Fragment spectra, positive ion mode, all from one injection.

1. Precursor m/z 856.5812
++++ [over 60%]: 86.097 [C5H12N+]; 184.073 | +++ [25 to 60%]: 146.982 [C2H5NaO4P+]; 207.998 [C3H8NNaO6P+]; 673.514 | ++ [5 to 25%]: 67.055 [C5H7+]; 71.073; 71.086 [C5H11+]; 79.055 [C6H7+]; 81.070 [C6H9+]; 91.055 [C7H7+]; 95.086 [C7H11+]; 120.966; 125.000; 283.018; 674.519; 797.506; 856.582 [precursor]
Assignment: Composition C48H84NNaO8P+; not identified further. Class: Glycerophospholipids. Retention 5.6 min.

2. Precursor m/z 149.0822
++++ [over 60%]: 149.082 [precursor] | ++ [5 to 25%]: 66.034 [C4H4N+ loss of C3H5N3]; 67.030 [C3H3N2+ loss of C4H6N2]; 67.935; 68.050 [C4H6N+ loss of C3H3N3]; 69.045 [C3H5N2+ loss of C4H4N2]; 80.050 [C5H6N+ loss of C2H3N3]; 81.045 [C4H5N2+ loss of C3H4N2]; 107.061 [C6H7N2+ loss of CH2N2]; 108.056 [C5H6N3+ loss of C2H3N]; 108.069 [C6H8N2+•]; 109.076 [C6H9N2+ loss of CN2]; 110.072 [C5H8N3+ loss of C2HN]; 110.084; 111.079; 122.072 [C6H8N3+ loss of HCN]; 122.096; 140.951
Assignment: Best ion formula, uncertain: C7H9N4+. May be an in-source fragment. Retention 5.6 min.

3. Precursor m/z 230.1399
++++ [over 60%]: 230.140 [precursor] | ++ [5 to 25%]: 82.066 [C5H8N+]; 107.061 [C6H7N2+]; 124.087 [C6H10N3+]; 148.087 [C8H10N3+ loss of C4H6N2]; 149.082 [C7H9N4+ loss of C5H7N] | + [up to 5%]: 57.071 [C4H9+]; 58.066 [C3H8N+]; 66.034 [C4H4N+]; 67.055; 71.086; 95.086 [C7H11+]; 125.090; 172.087 [C10H10N3+ loss of C2H6N2]; 189.114 [C10H13N4+ loss of C2H3N]; 228.268
Assignment: Composition C12H16N5+; not identified further. Class: Diazines. Retention 5.6 min.

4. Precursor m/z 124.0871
++++ [over 60%]: 124.087 [precursor] | ++ [5 to 25%]: 83.061 [C4H7N2+ loss of C2H3N] | + [up to 5%]: 80.050 [C5H6N+ loss of CH4N2]; 81.045 [C4H5N2+ loss of C2H5N]; 84.045; 84.056 [C3H6N3+ loss of C3H4]; 96.045; 107.061 [C6H7N2+ loss of NH3]; 122.071
Assignment: Composition C6H10N3+; not identified further. Class: Diazines. Retention 5.6 min.

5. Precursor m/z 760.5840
++++ [over 60%]: 184.073 [C5H15NO4P+] | +++ [25 to 60%]: 86.097 [C5H12N+] | ++ [5 to 25%]: 60.081 [C3H10N+]; 125.000 [C2H6O4P+]; 185.077 | + [up to 5%]: 71.074; 98.984; 104.107
Assignment: Lipid: PC 34:1 (C42H82NO8P, [M+H]+). Only the total of carbons and double bonds is known. Retention 5.6 min.

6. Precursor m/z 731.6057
++++ [over 60%]: 184.073 [C5H15NO4P+] | +++ [25 to 60%]: 86.097 [C5H12N+] | ++ [5 to 25%]: 60.081 [C3H10N+]; 125.000 [C2H6O4P+] | + [up to 5%]: 67.055; 71.074; 98.985; 104.107; 185.077
Assignment: Lipid: SM 36:1;O2 (C41H83N2O6P, [M+H]+). Only the total of carbons and double bonds is known. Retention 5.6 min.

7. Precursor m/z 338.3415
++++ [over 60%]: 55.055 [C4H7+]; 67.055 [C5H7+]; 69.070 [C5H9+]; 81.070 [C6H9+]; 83.086 [C6H11+]; 95.086 [C7H11+]; 338.341 [precursor] | +++ [25 to 60%]: 57.034 [C3H5O+]; 57.071 [C4H9+]; 71.086 [C5H11+]; 93.070 [C7H9+]; 97.102 [C7H13+]; 109.101 [C8H13+]; 321.313 | ++ [5 to 25%]: 79.055; 107.086 [C8H11+]; 121.101 [C9H13+]; 135.117 [C10H15+]
Assignment: [M+H]+ of C22H43NO. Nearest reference: FA 22:1 amide; the fit is partial. Double-bond position and branching are not determined. Compound class: fatty acid amide. Retention 5.7 min.

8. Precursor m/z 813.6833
++++ [over 60%]: 184.073 [C5H15NO4P+] | +++ [25 to 60%]: 86.097 [C5H12N+] | ++ [5 to 25%]: 60.081 [C3H10N+]; 125.000 [C2H6O4P+]; 185.077 | + [up to 5%]: 71.074; 98.984; 104.107
Assignment: Fragments are those of a sphingomyelin. Mass fits SM 42:2;O2, C47H93N2O6P, as [M+H]+. Only the total of carbons and double bonds is known. Retention 5.7 min.

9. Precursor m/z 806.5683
++++ [over 60%]: 184.073 [C5H15NO4P+] | +++ [25 to 60%]: 86.097 [C5H12N+] | ++ [5 to 25%]: 60.081 [C3H10N+]; 125.000 [C2H6O4P+] | + [up to 5%]: 67.055; 71.074; 81.070; 98.985; 104.107; 185.077
Assignment: Fragments are those of a phosphatidylcholine. Mass fits PC 38:6, C46H80NO8P, as [M+H]+. Sum composition; the individual chains are not resolved. Retention 5.7 min.

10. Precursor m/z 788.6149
++++ [over 60%]: 184.073 [C5H15NO4P+] | +++ [25 to 60%]: 86.097 [C5H12N+] | ++ [5 to 25%]: 60.081 [C3H10N+]; 125.000 [C2H6O4P+]; 185.077 | + [up to 5%]: 71.074; 98.984; 104.107
Assignment: [M+H]+ of PC 36:1, C44H86NO8P (rule-based lipid annotation). Only the total of carbons and double bonds is known. Retention 5.7 min.

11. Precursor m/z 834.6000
++++ [over 60%]: 184.073 [C5H15NO4P+] | +++ [25 to 60%]: 86.097 [C5H12N+] | ++ [5 to 25%]: 60.081 [C3H10N+]; 125.000 [C2H6O4P+] | + [up to 5%]: 67.055; 71.074; 98.984; 104.107; 185.077; 651.534
Assignment: Fragments are those of a phosphatidylcholine. Mass fits PC 40:6, C48H84NO8P, as [M+H]+. Retention 5.7 min.

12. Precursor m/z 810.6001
++++ [over 60%]: 184.073 [C5H15NO4P+] | +++ [25 to 60%]: 86.097 [C5H12N+] | ++ [5 to 25%]: 60.081 [C3H10N+]; 125.000 [C2H6O4P+]; 185.077 | + [up to 5%]: 67.055; 70.066; 71.073; 81.070; 98.984; 104.107
Assignment: Level 3: PC 38:4 | C46H84NO8P | [M+H]+. Sum composition; the individual chains are not resolved. Retention 5.8 min.

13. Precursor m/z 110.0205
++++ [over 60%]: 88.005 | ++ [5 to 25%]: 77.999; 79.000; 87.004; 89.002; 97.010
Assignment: Unknown. Retention 5.8 min.

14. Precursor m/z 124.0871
++++ [over 60%]: 124.087 [precursor] | ++ [5 to 25%]: 80.050 [C5H6N+ loss of CH4N2]; 83.061 [C4H7N2+ loss of C2H3N]; 84.960; 96.045 | + [up to 5%]: 67.055 [C5H7+ loss of CH3N3]; 78.034 [C5H4N+ loss of CH6N2]; 79.055; 81.045 [C4H5N2+ loss of C2H5N]; 81.070; 84.045; 84.056 [C3H6N3+ loss of C3H4]; 84.938; 84.946; 95.050; 106.029; 107.060 [C6H7N2+ loss of NH3]; 122.071
Assignment: Composition C6H10N3+; not identified further. May be an in-source fragment. Retention 5.8 min.

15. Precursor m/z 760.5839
++++ [over 60%]: 184.073 [C5H15NO4P+] | +++ [25 to 60%]: 86.097 [C5H12N+] | ++ [5 to 25%]: 60.081 [C3H10N+]; 70.066 [C4H8N+]; 84.081 [C5H10N+]; 125.000 [C2H6O4P+]; 185.077 | + [up to 5%]: 71.073; 72.081; 98.984; 104.107; 129.102
Assignment: Lipid: PC 34:1 (C42H82NO8P, [M+H]+). Retention 5.9 min.

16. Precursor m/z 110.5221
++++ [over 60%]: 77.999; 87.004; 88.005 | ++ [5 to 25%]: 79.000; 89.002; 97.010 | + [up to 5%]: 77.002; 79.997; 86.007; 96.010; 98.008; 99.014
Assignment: Unassigned. Retention 5.9 min.

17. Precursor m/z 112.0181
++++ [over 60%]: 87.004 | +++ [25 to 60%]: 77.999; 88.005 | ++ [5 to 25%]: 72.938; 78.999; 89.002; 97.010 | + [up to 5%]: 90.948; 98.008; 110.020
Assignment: Not annotated. Retention 6.0 min.

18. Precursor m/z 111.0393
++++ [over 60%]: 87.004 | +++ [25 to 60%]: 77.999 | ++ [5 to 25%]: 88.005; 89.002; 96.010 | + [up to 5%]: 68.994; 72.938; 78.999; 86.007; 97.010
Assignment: No annotation. Retention 6.0 min.

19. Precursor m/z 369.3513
++++ [over 60%]: 369.351 [precursor] | +++ [25 to 60%]: 57.071 [C4H9+]; 67.055 [C5H7+]; 69.070 [C5H9+]; 81.070 [C6H9+]; 83.086 [C6H11+]; 84.960; 93.070 [C7H9+]; 95.086 [C7H11+]; 109.101 [C8H13+]; 124.087; 135.117 [C10H15+]; 147.117 [C11H15+]; 161.133 [C12H17+] | ++ [5 to 25%]: 107.086 [C8H11+]; 119.086 [C9H11+]; 121.101 [C9H13+]; 149.133 [C11H17+]
Assignment: Composition C27H45+; not identified further. Class: Steroids and steroid derivatives. Retention 6.1 min.

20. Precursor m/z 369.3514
++++ [over 60%]: 369.351 [precursor] | +++ [25 to 60%]: 67.055 [C5H7+]; 81.070 [C6H9+]; 93.070 [C7H9+]; 95.086 [C7H11+]; 107.086 [C8H11+]; 109.101 [C8H13+]; 119.086 [C9H11+]; 135.117 [C10H15+]; 147.117 [C11H15+]; 161.132 [C12H17+] | ++ [5 to 25%]: 55.055 [C4H7+]; 69.070 [C5H9+]; 83.086 [C6H11+]; 84.960; 105.070 [C8H9+]; 133.101 [C10H13+]; 175.148 [C13H19+]
Assignment: Composition C27H45+; not identified further. Class: Steroids and steroid derivatives. Retention 6.2 min.

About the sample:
Source: Mus musculus
MS platform: Q Exactive
Material: heart slices
Extract: methanol-water (1:1)
Latitude and longitude as deposited: 35.19 N, 97.44 W
Method: C8 column, positive mode, Q Exactive
Data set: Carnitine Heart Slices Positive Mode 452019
